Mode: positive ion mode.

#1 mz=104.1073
104.1075 100 C5H14NO+ precursor
60.0815 18 C3H10N+ protonated trimethylamine
58.0659 4 C3H8N+ dimethyliminium
87.0446 1
86.0611 1
Annotation: [M]+ of C5H14NO: Choline, C[N+](C)(C)CCO. Class: Organonitrogen compounds.
Candidates for C5H14NO [M]+, with the chance of each: Choline, C[N+](C)(C)CCO: 0.93 | other: 0.07

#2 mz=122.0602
122.0607 100 C7H8NO+ precursor
94.0659 52 C6H8N+
95.0499 15 C6H7O+
104.0495 10 C7H6N+
80.0497 5 C5H6N+
77.0388 3 C6H5+
70.0135 2
96.0445 2
53.0393 2
79.0188 2
105.0455 1
93.0584 1
79.0550 1
81.0704 1
107.0739 1
93.0700 1
95.0858 1
67.0549 1
105.0698 1
106.0290 1
105.0524 1
100.0250 1
Annotation: The ion is C7H8NO+. Class: Benzene and substituted derivatives.

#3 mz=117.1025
59.0735 100
58.0659 80 C3H8N+
72.0815 71 C4H10N+
70.0658 63 C4H8N+
74.0969 63 C4H12N+
100.0757 41 C5H10NO+
72.0446 33 C3H6NO+
117.1025 21 C5H13N2O+ precursor
76.9339 12
95.0500 11
71.0689 9
55.0548 8 C4H7+
67.9353 8
98.9851 6
77.0389 5
115.0551 4
100.1121 4
105.0455 3
74.0599 3
95.0311 3
71.0860 2
59.0501 2
Annotation: The ion is C5H13N2O+.

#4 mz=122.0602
122.0606 100 C7H8NO+ precursor
94.0659 50 C6H8N+
80.0498 24 C5H6N+
95.0500 16 C6H7O+
104.0495 12 C7H6N+
79.0181 9 C5H3O+
96.0447 6 C5H6NO+
70.0129 5
81.0705 5
105.0699 4
107.0739 3
95.0858 3
77.0391 3 C6H5+
93.0700 3
79.0549 3 C6H7+
106.0290 3 C6H4NO+
56.9650 3
67.0551 2 C5H7+
53.0394 2
100.0250 2
93.0574 2
105.0455 1
Annotation: The ion is C7H8NO+.

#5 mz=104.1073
104.1076 100 C5H14NO+ precursor
60.0815 18 C3H10N+ protonated trimethylamine
58.0659 5 C3H8N+ dimethyliminium
87.0446 1
95.0501 1
60.9584 1
86.0601 1
Annotation: [M]+ of C5H14NO: Choline, C[N+](C)(C)CCO.
Candidates for C5H14NO [M]+, with the chance of each: Choline, C[N+](C)(C)CCO: 0.92 | other: 0.08

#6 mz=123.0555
123.0554 100 C6H7N2O+ precursor
80.0498 11 C5H6N+
96.0446 3 C5H6NO+
81.0705 3
94.0660 2
79.0180 2 C5H3O+
70.0129 2
67.0549 1 C5H7+
95.0861 1
95.0502 1
106.0288 1 C6H4NO+
100.0251 1
56.9656 1
78.0342 1 C5H4N+
82.0142 1
79.0549 1
104.0494 1
Annotation: [M+H]+ of C6H6N2O: Nicotinamide, NC(=O)c1cccnc1. Class: Pyridines and derivatives.
Candidates for C6H6N2O [M+H]+, with the chance of each: Nicotinamide, NC(=O)c1cccnc1: 0.95 | other: 0.05

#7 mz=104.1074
104.1076 100 C5H14NO+ precursor
60.0815 17 C3H10N+ protonated trimethylamine
58.0659 5 C3H8N+ dimethyliminium
87.0446 1
79.0551 1
60.9584 1
Annotation: [M]+ of C5H14NO: Choline, C[N+](C)(C)CCO. Class: Organonitrogen compounds.
Candidates for C5H14NO [M]+, with the chance of each: Choline, C[N+](C)(C)CCO: 0.93 | other: 0.07

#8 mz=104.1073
104.1076 100 C5H14NO+ precursor
60.0815 18 C3H10N+ protonated trimethylamine
58.0659 4 C3H8N+ dimethyliminium
87.0448 1
60.9584 1
81.0148 1
95.0500 1
Annotation: [M]+ of C5H14NO: Choline, C[N+](C)(C)CCO.
Candidates for C5H14NO [M]+, with the chance of each: Choline, C[N+](C)(C)CCO: 0.90 | other: 0.10

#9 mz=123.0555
123.0554 100 C6H7N2O+ precursor
80.0498 11 C5H6N+
96.0447 3 C5H6NO+
95.0858 3
81.0706 2
94.0659 2
79.0181 2 C5H3O+
70.0129 2
95.0501 1
67.0549 1 C5H7+
106.0290 1 C6H4NO+
100.0251 1
79.0548 1
78.0342 1 C5H4N+
82.0142 1
105.0695 1
107.0727 1
56.9656 1
108.0571 1
Annotation: [M+H]+ of C6H6N2O: Nicotinamide, NC(=O)c1cccnc1. Class: Pyridines and derivatives.
Candidates for C6H6N2O [M+H]+, with the chance of each: Nicotinamide, NC(=O)c1cccnc1: 0.94 | other: 0.06

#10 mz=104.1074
104.1076 100 C5H14NO+ precursor
60.0815 17 C3H10N+ protonated trimethylamine
58.0659 4 C3H8N+ dimethyliminium
87.0446 1
Annotation: [M]+ of C5H14NO: Choline, C[N+](C)(C)CCO. Class: Organonitrogen compounds.
Candidates for C5H14NO [M]+, with the chance of each: Choline, C[N+](C)(C)CCO: 0.93 | other: 0.07

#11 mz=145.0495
99.0445 100 C5H7O2+
121.9667 89
71.0494 24 C4H7O+
127.0389 21 C6H7O3+
87.0448 20 C4H7O2+
62.9296 18
103.9562 16
122.0187 13
145.0510 13 C6H9O4+ precursor
72.0814 11
81.0337 8 C5H5O+
98.0604 8
121.0079 7
141.0135 6
85.0290 6 C4H5O2+
86.0601 5
100.0755 5
86.0970 5
117.0698 4
53.0394 4 C4H5+
139.0178 4
128.0703 3
Annotation: The ion is C6H9O4+.

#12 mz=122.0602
122.0606 100 C7H8NO+ precursor
94.0659 47 C6H8N+
80.0498 18 C5H6N+
95.0500 16 C6H7O+
104.0495 10 C7H6N+
79.0188 7 C5H3O+
70.0129 5
107.0738 5
96.0446 5 C5H6NO+
81.0704 4
79.0551 3 C6H7+
105.0707 3
95.0857 3
77.0391 3 C6H5+
106.0290 2 C6H4NO+
93.0574 2
93.0700 2
67.0549 2 C5H7+
100.0250 2
56.9656 2
53.0394 1
105.0455 1
Annotation: The ion is C7H8NO+.

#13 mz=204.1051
100.1121 100 C6H14N+
187.0795 73 C9H15O2S+
81.0704 61 C6H9+
87.0447 54 C4H7O2+
204.1064 42 C9H18NO2S+ precursor
158.0992 42
58.9956 33 C2H3S+
149.0238 29
86.9906 26 C3H3OS+
163.9683 20
105.0005 20 C3H5O2S+
115.0577 19 C6H11S+
76.0219 18 C2H6NS+
55.0548 18 C4H7+
74.0605 16 C3H8NO+
73.0113 13 C3H5S+
121.9664 13
83.0858 11 C6H11+
119.9783 11
158.9759 9
141.0726 8
116.0523 8 C5H10NS+
Annotation: Ion C9H18NO2S+, likely [M+H]+ of C9H17NO2S; structure open. Class: Carboxylic acids and derivatives.
Candidates for C9H17NO2S [M+H]+, with the chance of each: 2-pentyl-1,3-thiazolidine-4-carboxylic acid, CCCCCC1NC(C(=O)O)CS1: 0.27 | 2-pentan-2-yl-1,3-thiazolidine-4-carboxylic acid, CCCC(C)C1NC(C(=O)O)CS1: 0.12 | CC(C)CCC1NC(C(=O)O)CS1 (in silico): 0.04 | CCC(C)CC1NC(C(=O)O)CS1 (in silico): 0.03 | other: 0.54

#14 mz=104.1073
104.1076 100 C5H14NO+ precursor
60.0815 18 C3H10N+ protonated trimethylamine
58.0659 5 C3H8N+ dimethyliminium
87.0446 1
86.0600 1
60.9583 1
Annotation: [M]+ of C5H14NO: Choline, C[N+](C)(C)CCO. Class: Organonitrogen compounds.
Candidates for C5H14NO [M]+, with the chance of each: Choline, C[N+](C)(C)CCO: 0.93 | other: 0.07

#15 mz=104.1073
104.1076 100 C5H14NO+ precursor
60.0815 17 C3H10N+ protonated trimethylamine
58.0659 4 C3H8N+ dimethyliminium
87.0446 1
86.0600 1
60.9583 1
Annotation: [M]+ of C5H14NO: Choline, C[N+](C)(C)CCO. Class: Organonitrogen compounds.
Candidates for C5H14NO [M]+, with the chance of each: Choline, C[N+](C)(C)CCO: 0.93 | other: 0.07

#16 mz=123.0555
123.0554 100 C6H7N2O+ precursor
80.0498 10 C5H6N+
96.0446 3 C5H6NO+
79.0180 2 C5H3O+
81.0705 2
94.0660 2
70.0129 1
95.0859 1
106.0289 1 C6H4NO+
67.0550 1 C5H7+
95.0499 1
100.0252 1
82.0143 1
56.9657 1
78.0344 1 C5H4N+
Annotation: [M+H]+ of C6H6N2O: Nicotinamide, NC(=O)c1cccnc1. Class: Pyridines and derivatives.
Candidates for C6H6N2O [M+H]+, with the chance of each: Nicotinamide, NC(=O)c1cccnc1: 0.94 | other: 0.06

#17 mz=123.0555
123.0554 100 C6H7N2O+ precursor
80.0498 10 C5H6N+
96.0446 3 C5H6NO+
94.0659 3
81.0704 2
95.0858 2
79.0180 2 C5H3O+
70.0129 2
95.0500 1
67.0549 1 C5H7+
107.0728 1
106.0289 1 C6H4NO+
100.0251 1
56.9657 1
82.0141 1
78.0344 1 C5H4N+
79.0550 1
105.0700 1
104.0494 1
Annotation: [M+H]+ of C6H6N2O: Nicotinamide, NC(=O)c1cccnc1. Class: Pyridines and derivatives.
Candidates for C6H6N2O [M+H]+, with the chance of each: Nicotinamide, NC(=O)c1cccnc1: 0.94 | other: 0.06

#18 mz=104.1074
104.1076 100 C5H14NO+ precursor
60.0815 18 C3H10N+ protonated trimethylamine
58.0659 5 C3H8N+ dimethyliminium
87.0448 1
60.9584 1
72.0098 1
79.0550 1
86.0601 1
Annotation: [M]+ of C5H14NO: Choline, C[N+](C)(C)CCO.
Candidates for C5H14NO [M]+, with the chance of each: Choline, C[N+](C)(C)CCO: 0.91 | other: 0.09

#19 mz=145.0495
99.0445 100 C5H7O2+
121.9668 99
127.0391 26 C6H7O3+
71.0494 24 C4H7O+
62.9296 22
87.0448 18 C4H7O2+
103.9561 18
145.0510 16 C6H9O4+ precursor
122.0190 15
81.0337 9 C5H5O+
98.0602 9
72.0815 8
117.0699 6
141.0133 6
85.0290 5 C4H5O2+
53.0394 5 C4H5+
121.0078 5
57.0339 5 C3H5O+
86.0601 4
118.0647 3
100.0766 3
139.0178 3
Annotation: The ion is C6H9O4+.

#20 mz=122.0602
122.0606 100 C7H8NO+ precursor
94.0659 43 C6H8N+
80.0497 31 C5H6N+
95.0500 14 C6H7O+
107.0728 12
79.0188 11 C5H3O+
105.0698 9
104.0497 9 C7H6N+
96.0446 8 C5H6NO+
70.0128 7
95.0856 6
93.0698 5
81.0707 5
79.0549 5 C6H7+
77.0389 4 C6H5+
106.0290 3 C6H4NO+
56.9656 3
100.0250 3
67.0549 3 C5H7+
82.0142 2
93.0574 2
78.0342 2 C5H4N+
Annotation: The ion is C7H8NO+.

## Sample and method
Source given for the study: Rattus norvegicus
MS platform: Thermo Q Exactive HF-X Orbitrap
Method: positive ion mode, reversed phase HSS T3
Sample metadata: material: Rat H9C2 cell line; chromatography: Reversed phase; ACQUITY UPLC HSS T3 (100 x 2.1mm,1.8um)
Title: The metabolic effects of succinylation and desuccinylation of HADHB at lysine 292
